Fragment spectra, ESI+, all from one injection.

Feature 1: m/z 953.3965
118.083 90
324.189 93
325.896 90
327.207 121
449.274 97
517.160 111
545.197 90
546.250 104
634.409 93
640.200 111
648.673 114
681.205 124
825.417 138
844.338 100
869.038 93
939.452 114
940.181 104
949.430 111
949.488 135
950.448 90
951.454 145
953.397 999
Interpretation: Unassigned. RT = 4.7 min

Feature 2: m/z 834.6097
213.163 77 C16H21+
273.180 42
355.264 999 C24H35O2+
356.266 197
357.278 33
373.274 710 C24H37O3+
374.276 154
391.286 60
426.322 498 C24H44NO5+
427.324 134
431.276 456 C26H39O5+
432.277 63
799.577 32
800.579 40
817.582 281 C48H81O10+
818.582 138
819.597 30
834.618 32
Interpretation: Composition C48H84NO10+; not identified further. (p = 0.97). RT = 4.8 min

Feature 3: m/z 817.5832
133.087 38
197.135 34
241.194 36
245.154 57 C16H21O2+
255.208 63
259.172 55
261.188 30
319.244 48
355.262 999 C24H35O2+
356.268 169
357.264 31
373.275 657 C24H37O3+
374.237 32
374.279 183
391.280 35
585.298 33
781.559 57 C48H77O8+
799.571 79 C48H79O9+
800.560 37
801.586 36
817.581 370 C48H81O10+ precursor
Interpretation: Composition C48H81O10+; not identified further. Class: Steroids and steroid derivatives. (p = 1.00). RT = 4.8 min

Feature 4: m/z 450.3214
147.117 34 C11H15+
158.081 47 C7H12NO3+
175.149 36 C13H19+
201.164 53 C15H21+
215.180 37 C16H23+
321.258 50 C24H33+
339.270 121 C24H35O+
340.272 31
414.301 999 C26H40NO3+
415.304 270
416.307 40
432.311 302 C26H42NO4+
433.314 83
Interpretation: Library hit: Glycoursodeoxycholic acid; C26H43NO5; [M+H]+; CC(CCC(=O)NCC(=O)O)C1CCC2C3C(O)CC4CC(O)CCC4(C)C3CCC12C. Stereochemistry is not determined. RT = 4.9 min

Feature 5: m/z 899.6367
201.164 66 C15H21+
215.180 40
321.258 60 C24H33+
339.268 130 C24H35O+
340.273 46
414.300 999 C26H40NO3+
415.303 294
416.309 52
432.311 418 C26H42NO4+
433.314 130
450.321 351 C26H44NO5+
451.325 106
899.636 96 C52H87N2O10+ precursor
Interpretation: Composition C52H87N2O10+; not identified further. (p = 1.00). RT = 4.9 min

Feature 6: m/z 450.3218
158.081 41 C7H12NO3+
161.133 31 C12H17+
175.148 34 C13H19+
201.164 56 C15H21+
215.179 32 C16H23+
321.259 51 C24H33+
339.269 117 C24H35O+
414.301 999 C26H40NO3+
415.304 287
416.308 39
432.310 314 C26H42NO4+
433.314 86
Interpretation: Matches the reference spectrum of Glycoursodeoxycholic acid. Formula C26H43NO5, ion [M+H]+, structure CC(CCC(=O)NCC(=O)O)C1CCC2C3C(O)CC4CC(O)CCC4(C)C3CCC12C. RT = 4.9 min

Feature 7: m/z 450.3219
158.081 38 C7H12NO3+
175.148 34 C13H19+
201.165 55
215.180 41 C16H23+
321.259 49 C24H33+
339.268 107 C24H35O+
340.272 31
414.301 999 C26H40NO3+
415.304 258
416.307 45
432.311 310 C26H42NO4+
433.316 87
Interpretation: C26H43NO5, seen as [M+H]+. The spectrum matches Glycoursodeoxycholic acid, CC(CCC(=O)NCC(=O)O)C1CCC2C3C(O)CC4CC(O)CCC4(C)C3CCC12C (MSI level 2). No standard was run, so an isomer is possible. RT = 4.9 min

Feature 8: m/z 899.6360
161.132 34
175.148 44 C13H19+
201.164 44 C15H21+
215.182 46
321.260 50
339.270 115 C24H35O+
414.300 999 C26H40NO3+
415.305 278
416.308 36
432.311 547 C26H42NO4+
433.314 165
450.321 515 C26H44NO5+
451.324 143
899.637 138 C52H87N2O10+ precursor
Interpretation: Composition C52H87N2O10+; not identified further. (p = 1.00). RT = 4.9 min

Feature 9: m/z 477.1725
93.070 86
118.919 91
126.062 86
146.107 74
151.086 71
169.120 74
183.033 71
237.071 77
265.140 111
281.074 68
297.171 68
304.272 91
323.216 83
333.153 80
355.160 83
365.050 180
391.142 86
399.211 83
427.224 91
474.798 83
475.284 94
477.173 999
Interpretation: No annotation. RT = 5.0 min

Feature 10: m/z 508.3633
131.085 39
143.084 55 C11H11+
146.087 38
157.103 42
159.121 153
213.173 44
214.161 69
241.199 56
253.196 65 C19H25+
254.202 39
255.209 37
269.188 46 C19H25O+
280.215 42
379.299 203 C27H39O+
380.318 40
454.329 972 C29H44NO3+
455.338 538
456.344 72
472.342 999 C29H46NO4+
473.346 291
490.355 192
508.361 61 C29H50NO6+ precursor
Interpretation: Likely formula C29H49NO6 ([M+H]+, ion C29H50NO6+). (p = 0.95). RT = 5.0 min

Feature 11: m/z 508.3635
145.102 80 C11H13+
147.121 60
157.102 65
159.122 81
161.132 70 C12H17+
170.108 57
173.135 58
200.131 81
213.164 75 C16H21+
239.178 83 C18H23+
254.207 66
379.303 177 C20H43O6+
380.295 143 C26H38NO+
454.331 999 C29H44NO3+
455.290 67
455.335 317
456.344 62
472.341 828 C29H46NO4+
473.340 274
474.355 84
490.357 77
508.367 70 C29H50NO6+ precursor
Interpretation: Likely formula C29H49NO6 ([M+H]+, ion C29H50NO6+). Class: Steroids and steroid derivatives. (p = 0.94). RT = 5.1 min

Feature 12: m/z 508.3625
145.101 124 C11H13+
159.118 106
171.122 105
173.130 67
185.136 71
201.163 69 C15H21+
213.163 94 C16H21+
227.185 105
241.193 112 C18H25+
253.195 80 C19H25+
255.212 93
281.230 81
346.236 54 C21H32NO3+
379.302 319
380.307 118
454.333 999 C29H44NO3+
455.339 319 C29H45NO3+•
472.342 870 C29H46NO4+
473.347 322
490.349 141
491.361 61
508.359 65 C29H50NO6+ precursor
Interpretation: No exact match. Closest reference: trihydroxycholestanoic acid, CC(CCCC(C)C1CCC2C3C(O)CC4CC(O)CCC4(C)C3CC(O)C12C)C(=O)O ([M+H]+ 451.3418), shifted by +57.0215 (+C2H3NO). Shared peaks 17, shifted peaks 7. Likely C29H49NO6, observed as [M+H]+. The scaffold is a hypothesis. RT = 5.1 min

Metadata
Organism or sample type: Homo sapiens
Mass spectrometer: maXis impact HD
Material: stool (fecal swab)
Method: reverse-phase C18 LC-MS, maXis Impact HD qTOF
Extract: 90% ethanol-water
Dataset: American Gut Phase 1 - Metabolomics
Repository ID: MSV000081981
